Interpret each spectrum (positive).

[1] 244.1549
(70.0655, 29) C4H8N+; (83.0494, 16) C5H7O+; (85.0286, 100) C4H5O2+; (91.8668, 4); (100.9004, 4); (101.0602, 6) C5H9O2+; (114.0916, 63) C6H12NO+; (115.0950, 8); (120.0808, 5) C8H10N+; (130.0502, 5) C5H8NO3+
(147.0762, 9); (164.0715, 9) C9H10NO2+ loss of C3H12O2; (185.0813, 21) C9H13O4+ loss of C3H9N; (200.9978, 3); (244.1544, 18) C12H22NO4+ precursor
Annotation?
Composition C12H22NO4+; not identified further. Retention time: 71 s.

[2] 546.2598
(56.0501, 20) C3H6N+; (70.0655, 51) C4H8N+; (84.0446, 7) C4H6NO+; (86.0966, 100) C5H12N+; (104.0530, 90) C4H10NS+; (153.1025, 10) C8H13N2O+; (172.1156, 8) C9H18NS+; (181.0974, 32) C9H13N2O2+; (189.1235, 21) C8H17N2O3+; (199.1080, 16) C9H15N2O3+
(201.1060, 11) C9H17N2OS+; (207.1002, 10) C10H13N3O2+•; (209.0923, 28) C10H13N2O3+; (217.1373, 66) C10H21N2OS+; (227.1026, 6) C10H15N2O4+; (229.1007, 8); (245.1326, 17); (246.1237, 6) C13H16N3O2+; (320.1639, 6); (340.1331, 66) C15H22N3O4S+
(358.1449, 5); (425.2217, 21)
Annotation?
C23H40N5O8S+; most likely C23H39N5O8S as [M+H]+. No structure assigned. Retention time: 148 s.
Structure candidates for C23H39N5O8S [M+H]+, most likely first: CSCCC(NC(=O)C1CCCN1C(=O)C(N)CCC(=O)O)C(=O)NC(CC(C)C)C(=O)NCC(=O)O (in silico) 12%; CCC(C)C(NC(=O)C(CCSC)NC(=O)C1CCCN1C(=O)C(N)CCC(=O)O)C(=O)NCC(=O)O (in silico) 4%; something else 84%

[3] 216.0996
(58.0468, 5); (70.0656, 6) C4H8N+; (77.0317, 6); (146.9747, 6); (157.0264, 100) C8H6NaO2+ loss of C3H9N; (160.9895, 8); (170.7976, 6); (179.0004, 18); (216.1000, 17) C11H15NNaO2+ precursor
Identity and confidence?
Composition C11H15NNaO2+; not identified further. Another ion of the same compound would help confirm this. Retention time: 58 s.

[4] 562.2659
(56.0501, 5) C3H6N+; (86.0965, 27) C5H12N+; (87.0557, 6) C3H7N2O+; (104.0528, 6) C4H10NS+; (125.0707, 7) C6H9N2O+; (133.0609, 33) C4H9N2O3+; (153.0660, 11) C7H9N2O2+; (157.1334, 23) C8H17N2O+; (159.0594, 5) C6H11N2OS+; (170.0926, 42) C7H12N3O2+
(185.1287, 11) C9H17N2O2+; (212.0852, 7) C9H14N3OS+; (218.0963, 25); (229.0641, 31) C9H13N2O3S+; (246.0911, 100); (246.1446, 8) C10H20N3O4+; (258.0909, 19); (282.0900, 6); (289.1353, 5) C7H21N4O8+; (300.1016, 19)
(317.1279, 87) C12H21N4O4S+; (430.2097, 6) C21H28N5O5+
Best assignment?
C22H40N7O8S+; most likely C22H39N7O8S as [M+H]+. No structure assigned. Retention time: 113 s.
Structure candidates for C22H39N7O8S [M+H]+, most likely first: CSCCC(NC(=O)C(N)CC(N)=O)C(=O)NC(C)C(=O)NC(CC(C)C)C(=O)NC(CC(N)=O)C(=O)O (in silico) 13%; something else 87%

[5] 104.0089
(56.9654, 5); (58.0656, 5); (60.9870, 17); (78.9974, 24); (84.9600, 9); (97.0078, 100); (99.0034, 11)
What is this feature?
Unassigned. Retention time: 94 s.

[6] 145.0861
(57.0341, 67) C3H5O+ loss of C4H8O2; (71.0496, 100) C4H7O+ loss of C3H6O2; (72.0529, 3); (89.0599, 48) C4H9O2+ loss of C3H4O; (122.0194, 22); (145.0861, 43) C7H13O3+ precursor
Annotation?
Composition C7H13O3+; not identified further. Retention time: 84 s.
Structure candidates, most likely first: 1-butyrylglycerol, CCCC(=O)OCC(O)CO as [M+H-H2O]+ 30%; [(2R)-oxiran-2-yl]methyl butanoate, CCCC(=O)OCC1CO1 as [M+H]+ 5%; something else 65%

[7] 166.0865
(56.9656, 3); (70.0655, 6) C4H8N+ loss of C5H4O2; (84.9599, 26); (102.9703, 5); (103.0544, 6) C8H7+ loss of CH5NO2; (107.0490, 7) C7H7O+ loss of C2H5NO; (120.0809, 100) C8H10N+ loss of CH2O2; (123.0443, 10) C7H7O2+ loss of C2H5N; (132.0492, 4); (139.0869, 10)
(142.9667, 4); (166.0849, 7) C9H12NO2+ precursor
Identity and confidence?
C9H12NO2+; most likely C9H11NO2 as [M+H]+. No structure assigned. Retention time: 56 s.
Structure candidates for C9H11NO2 [M+H]+, most likely first: Phenylalanine, NC(Cc1ccccc1)C(=O)O 40%; something else 60%

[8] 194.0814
(58.0657, 30) C3H8N+; (76.0397, 43) C2H6NO2+; (84.9600, 8); (91.0544, 64) C7H7+ benzyl/tropylium; (135.0441, 100) C8H7O2+ loss of C2H5NO; (188.9239, 5)
What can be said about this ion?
C10H11NO3, seen as [M+H]+; assigned to Phenylacetylglycine, O=C(O)CNC(=O)Cc1ccccc1. Retention time: 125 s.
Structure candidates for C10H11NO3 [M+H]+, most likely first: Phenylacetylglycine, O=C(O)CNC(=O)Cc1ccccc1 90%; something else 10%

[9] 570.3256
(57.0015, 4); (62.9345, 4); (70.0656, 54) C4H8N+; (72.0811, 18) C4H10N+; (86.0965, 8) C5H12N+; (91.8680, 11); (102.0551, 7) C4H8NO2+; (132.0773, 7) C4H10N3O2+; (155.0536, 5); (197.1295, 6) C10H17N2O2+
(212.1030, 42) C9H14N3O3+; (215.1396, 30) C10H19N2O3+; (229.1297, 100) C9H17N4O3+; (242.9058, 6); (243.1336, 9) C11H19N2O4+; (258.1992, 6); (270.7612, 5); (299.8097, 6); (396.7971, 6); (417.0915, 6)
(479.2400, 6)
Which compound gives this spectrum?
C25H44N7O8+; most likely C25H43N7O8 as [M+H]+. No structure assigned. Likely class: Polypeptides. Retention time: 120 s.

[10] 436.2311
(86.0966, 10) C5H12N+; (110.0714, 100) C5H8N3+; (155.0929, 25) C6H11N4O+; (168.0769, 4) C7H10N3O2+; (186.0873, 7) C7H12N3O3+; (221.1035, 4) C10H13N4O2+; (248.1146, 8) C11H14N5O2+; (249.0986, 20) C11H13N4O3+; (253.1663, 3); (260.1145, 4)
(266.1251, 26) C11H16N5O3+; (287.1254, 8) C13H15N6O2+; (288.1088, 17) C13H14N5O3+; (299.1715, 5) C13H23N4O4+; (305.1361, 16) C13H17N6O3+; (323.1466, 18) C13H19N6O4+; (408.2359, 14) C18H30N7O4+ loss of CO; (436.2312, 10) C19H30N7O5+ precursor
What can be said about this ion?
C19H30N7O5+; most likely C19H29N7O5 as [M+H]+. No structure assigned. Retention time: 44 s.

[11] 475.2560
(70.0656, 100) C4H8N+; (72.0812, 18) C4H10N+; (86.0966, 5) C5H12N+; (98.0601, 5) C5H8NO+; (116.0708, 33) C5H10NO2+; (126.0554, 4) C6H8NO2+; (136.0759, 56) C8H10NO+; (169.1338, 43) C9H17N2O+; (197.1286, 54) C10H17N2O2+; (233.1288, 41) C13H17N2O2+
(261.1238, 27) C14H17N2O3+; (279.1343, 24) C14H19N2O4+; (360.1923, 15) C19H26N3O4+; (376.1879, 10) C19H26N3O5+ loss of C5H9NO; (475.2562, 14) C24H35N4O6+ precursor
What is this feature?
C24H35N4O6+; most likely C24H34N4O6 as [M+H]+. No structure assigned. Retention time: 149 s.
Structure candidates for C24H34N4O6 [M+H]+, most likely first: CC(C)C(N)C(=O)N1CCCC1C(=O)NC(Cc1ccc(O)cc1)C(=O)N1CCCC1C(=O)O (in silico) 22%; something else 78%

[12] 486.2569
(70.0656, 100) C4H8N+; (84.0447, 21) C4H6NO+; (84.0807, 9) C5H10N+; (86.0967, 16) C5H12N+; (91.8680, 12); (101.0712, 30) C4H9N2O+; (115.0869, 21) C5H11N2O+; (130.0503, 9) C5H8NO3+; (183.1496, 23) C10H19N2O+; (198.1237, 10) C9H16N3O2+
(211.1449, 20) C11H19N2O2+; (226.1188, 32) C10H16N3O3+; (228.2680, 7); (241.0830, 9) C10H13N2O5+; (258.1094, 30) C10H16N3O5+; (259.0930, 20) C10H15N2O6+; (276.1192, 10) C10H18N3O6+; (291.2480, 6); (296.1024, 7); (373.1724, 41) C15H25N4O7+
(383.7974, 6); (486.2589, 32) C21H36N5O8+ precursor
Annotation?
C21H36N5O8+; most likely C21H35N5O8 as [M+H]+. No structure assigned. Likely class: Polypeptides. Retention time: 49 s.
Structure candidates for C21H35N5O8 [M+H]+, most likely first: CCC(C)C(N)C(=O)N1CCCC1C(=O)NC(CCC(N)=O)C(=O)NC(CCC(=O)O)C(=O)O (in silico) 7%; CC(C)CC(N)C(=O)N1CCCC1C(=O)NC(CCC(N)=O)C(=O)NC(CCC(=O)O)C(=O)O (in silico) 3%; something else 90%

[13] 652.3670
(70.0655, 100) C4H8N+; (86.0967, 32) C5H12N+; (126.0550, 7) C6H8NO2+; (152.0574, 4); (180.1127, 11) C9H14N3O+; (181.0974, 7) C9H13N2O2+; (183.1498, 8) C10H19N2O+; (195.1127, 6) C10H15N2O2+; (208.1084, 28) C10H14N3O2+; (209.0924, 7) C10H13N2O3+
(209.1114, 4); (211.1449, 7) C11H19N2O2+; (217.1186, 63) C9H17N2O4+; (226.1191, 7) C10H16N3O3+; (276.1724, 11) C17H24O3+•; (296.1617, 6); (314.1712, 95) C14H24N3O5+; (315.1764, 7); (321.1923, 4) C16H25N4O3+; (322.1748, 13)
(339.2040, 15); (427.2577, 5)
What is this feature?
C30H50N7O9+; most likely C30H49N7O9 as [M+H]+. No structure assigned. Retention time: 138 s.

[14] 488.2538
(56.0501, 13) C3H6N+; (69.0703, 6) C5H9+; (70.0655, 100) C4H8N+; (84.0445, 6) C4H6NO+; (84.0810, 8) C5H10N+; (86.0967, 88) C5H12N+; (104.0530, 93) C4H10NS+; (120.0806, 6) C8H10N+; (129.1024, 7) C6H13N2O+; (130.0503, 33) C5H8NO3+
(147.0767, 85) C5H11N2O3+; (181.0973, 15) C9H13N2O2+; (183.1494, 66) C10H19N2O+; (201.1059, 28) C9H17N2OS+; (207.1142, 4); (211.1450, 22) C11H19N2O2+; (229.1009, 27); (260.1609, 21) C11H22N3O4+; (294.1807, 5) C15H24N3O3+; (342.1849, 58) C16H28N3O3S+
(357.2144, 27) C16H29N4O5+; (488.2551, 44) C21H38N5O6S+ precursor
What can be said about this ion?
C21H38N5O6S+; most likely C21H37N5O6S as [M+H]+. No structure assigned. Retention time: 124 s.
Structure candidates for C21H37N5O6S [M+H]+, most likely first: CCC(C)C(NC(=O)C1CCCN1C(=O)C(N)CCSC)C(=O)NC(CCC(N)=O)C(=O)O (in silico) 9%; CSCCC(N)C(=O)N1CCCC1C(=O)NC(CC(C)C)C(=O)NC(CCC(N)=O)C(=O)O (in silico) 3%; something else 88%

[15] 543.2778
(70.0655, 100) C4H8N+; (84.0447, 7) C4H6NO+; (86.0968, 6) C5H12N+; (115.0868, 30) C5H11N2O+; (143.1180, 7) C7H15N2O+; (148.0613, 4); (198.1239, 10) C9H16N3O2+; (226.1191, 52) C10H16N3O3+; (241.0824, 7) C10H13N2O5+; (258.1086, 22) C10H16N3O5+
(259.0932, 13); (276.1203, 5); (356.1461, 10) C15H22N3O7+; (373.1721, 75) C15H25N4O7+; (374.1756, 8)
Which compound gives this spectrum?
C23H39N6O9+; most likely C23H38N6O9 as [M+H]+. No structure assigned. Retention time: 109 s.
Structure candidates for C23H38N6O9 [M+H]+, most likely first: CCC(C)C(NC(=O)CN)C(=O)N1CCCC1C(=O)NC(CCC(N)=O)C(=O)NC(CCC(=O)O)C(=O)O (in silico) 10%; CC(C)CC(NC(=O)CN)C(=O)N1CCCC1C(=O)NC(CCC(N)=O)C(=O)NC(CCC(=O)O)C(=O)O (in silico) 7%; something else 83%

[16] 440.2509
(70.0655, 54) C4H8N+; (130.0499, 7) C5H8NO3+; (147.0765, 35) C5H11N2O3+; (169.1337, 13) C9H17N2O+; (197.1284, 4); (227.1029, 7) C10H15N2O4+; (244.1295, 100) C10H18N3O4+; (245.1326, 5)
Annotation?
C20H34N5O6+; most likely C20H33N5O6 as [M+H]+. No structure assigned. Retention time: 150 s.
Structure candidates for C20H33N5O6 [M+H]+, most likely first: CC(C)C(NC(=O)C1CCCN1)C(=O)N1CCCC1C(=O)NC(CCC(N)=O)C(=O)O (in silico) 22%; something else 78%

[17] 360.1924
(70.0655, 100) C4H8N+; (72.0811, 19) C4H10N+; (98.0601, 8) C5H8NO+; (119.0493, 4); (126.0550, 7) C6H8NO2+; (136.0758, 71) C8H10NO+; (169.1337, 62) C9H17N2O+; (197.1286, 58) C10H17N2O2+; (198.1322, 4); (233.1279, 5) C13H17N2O2+
(360.1909, 4) C19H26N3O4+ precursor
Identity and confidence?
C19H26N3O4+; most likely C19H25N3O4 as [M+H]+. No structure assigned. Retention time: 134 s.
Structure candidates for C19H25N3O4 [M+H]+, most likely first: CC(C)C1NC(=O)C2CCCN2C(=O)C(Cc2ccc(O)cc2)NC1=O (in silico) 16%; something else 84%

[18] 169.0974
(70.0655, 60) C4H8N+ loss of C4H5NO2; (72.0446, 3) C3H6NO+ loss of C5H7NO; (72.0813, 5) C4H10N+ loss of C4H3NO2; (81.0702, 5) C6H9+ loss of C2H4N2O2; (96.0808, 4) C6H10N+ loss of C2H3NO2; (98.0604, 14) C5H8NO+ loss of C3H5NO; (109.0647, 15) C7H9O+ loss of CH4N2O; (111.0437, 3) C6H7O2+ loss of C2H6N2; (113.1075, 10) C6H13N2+ loss of C2O2; (123.0805, 8)
(141.1025, 18) C7H13N2O+ loss of CO; (146.9820, 3); (169.0975, 100) C8H13N2O2+ precursor
Which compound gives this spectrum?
Composition C8H13N2O2+; not identified further. Retention time: 66 s.

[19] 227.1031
(70.0655, 100) C4H8N+; (84.0445, 6) C4H6NO+; (84.0810, 8) C5H10N+; (84.9602, 7); (86.0967, 69) C5H12N+; (90.9769, 15); (116.0709, 15) C5H10NO2+; (141.1024, 15) C7H13N2O+ loss of C3H2O3; (165.1027, 5) C9H13N2O+ loss of CH2O3; (169.0968, 7) C8H13N2O2+ loss of C2H2O2
(199.1809, 6); (208.9441, 7); (209.0925, 8) C10H13N2O3+ loss of H2O; (209.1287, 10); (211.1083, 28); (227.1043, 14) C10H15N2O4+ precursor
What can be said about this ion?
C10H15N2O4+; most likely C10H14N2O4 as [M+H]+. No structure assigned. Retention time: 45 s.
Structure candidates for C10H14N2O4 [M+H]+, most likely first: Cyclo(Pro-Glu), O=C(O)CCC1NC(=O)C2CCCN2C1=O 14%; PyroGlu-Pro, O=C1CCC(C(=O)N2CCCC2C(=O)O)N1 6%; something else 80%

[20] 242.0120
(84.0446, 23); (86.0965, 4); (130.0499, 8); (161.0472, 11) C9H7NO2+•; (162.0552, 100) C9H8NO2+ loss of SO3; (163.0588, 3); (242.0122, 15) C9H8NO5S+ precursor
Best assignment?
C9H8NO5S+; most likely C9H7NO5S as [M+H]+. No structure assigned. Retention time: 107 s.
Structure candidates for C9H7NO5S [M+H]+, most likely first: (8-hydroxyquinolin-5-yl) hydrogen sulfate, O=S(=O)(O)Oc1ccc(O)c2ncccc12 18%; something else 82%

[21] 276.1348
(84.0447, 19) C4H6NO+; (91.8660, 4); (120.0809, 100) C8H10N+; (186.0916, 10) C12H12NO+ loss of C2H6N2O2; (231.1137, 59) C13H15N2O2+ loss of CH3NO; (259.1083, 60) C14H15N2O3+ loss of NH3
Best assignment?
Composition C14H18N3O3+; not identified further. Likely class: Carboxylic acids and derivatives. Retention time: 65 s.
Structure candidates for C14H17N3O3 [M+H]+, most likely first: Cyclo(S-Phe-S-Gln), NC(=O)CCC1NC(=O)C(Cc2ccccc2)NC1=O 30%; something else 70%

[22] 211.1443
(70.0656, 23) C4H8N+; (84.0809, 6) C5H10N+; (84.9601, 6); (85.0399, 33) C3H5N2O+; (86.0966, 7) C5H12N+; (91.8685, 6); (96.0809, 9) C6H10N+; (98.0602, 8) C5H8NO+; (110.0605, 7) C6H8NO+; (112.0221, 5)
(113.0347, 17) C4H5N2O2+ loss of C7H14; (113.1074, 35) C6H13N2+ loss of C5H6O2; (113.1140, 5); (141.1024, 100) C7H13N2O+ loss of C4H6O; (152.1069, 34) C9H14NO+ loss of C2H5NO; (166.1234, 5) C10H16NO+ loss of CH3NO; (169.0968, 29) C8H13N2O2+ loss of C3H6; (176.1071, 11) C11H14NO+ loss of H2O + NH3; (187.9165, 10); (194.1173, 31) C11H16NO2+ loss of NH3
(205.9273, 5); (211.1449, 7) C11H19N2O2+ precursor
Identity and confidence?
Composition C11H19N2O2+; not identified further. Retention time: 48 s.

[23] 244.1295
(70.0655, 100) C4H8N+; (84.0446, 3); (130.0500, 18) C5H8NO3+; (147.0765, 44) C5H11N2O3+ loss of C5H7NO; (164.0707, 3); (227.1027, 6) C10H15N2O4+ loss of NH3; (244.1295, 27) C10H18N3O4+ precursor
Annotation?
Composition C10H18N3O4+; not identified further. Retention time: 150 s.

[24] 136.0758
(53.9396, 5); (55.9350, 26); (56.9654, 4); (72.9374, 12); (89.9400, 6); (90.9477, 11); (91.0544, 100) C7H7+ loss of CH3NO; (91.8662, 4); (92.0578, 7); (107.9504, 10)
(119.0493, 56) C8H7O+ loss of NH3; (125.9611, 8); (126.9558, 8); (130.8598, 4); (136.0757, 48) C8H10NO+ precursor
What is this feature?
Composition C8H10NO+; not identified further. Retention time: 86 s.

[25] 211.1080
(69.0703, 4) C5H9+; (70.0656, 7) C4H8N+; (73.0401, 3); (85.0399, 35) C3H5N2O+; (86.0967, 6) C5H12N+; (96.0809, 7) C6H10N+; (113.0347, 29) C4H5N2O2+ loss of C6H10O; (113.1075, 38) C6H13N2+ loss of C4H2O3; (141.1024, 100) C7H13N2O+ loss of C3H2O2; (150.0548, 5) C8H8NO2+ loss of C2H7NO
(169.0974, 44) C8H13N2O2+ loss of C2H2O; (211.1102, 19) C10H15N2O3+ precursor
What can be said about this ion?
Composition C10H15N2O3+; not identified further. Likely class: Carboxylic acids and derivatives. Retention time: 40 s.
Structure candidates for C10H14N2O3 [M+H]+, most likely first: 1-acetyl-3-(2-methylpropylidene)piperazine-2,5-dione, CC(=O)N1CC(=O)NC(=CC(C)C)C1=O 16%; something else 84%

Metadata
Sample origin: Pseudomonas psychrophila
Instrument: Q Exactive
Preparation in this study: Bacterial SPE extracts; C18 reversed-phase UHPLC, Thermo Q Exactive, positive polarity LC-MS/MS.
Method: C18 RP, positive, Q Exactive
Title: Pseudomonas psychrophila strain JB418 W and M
Keywords: bacteria, cheese culture
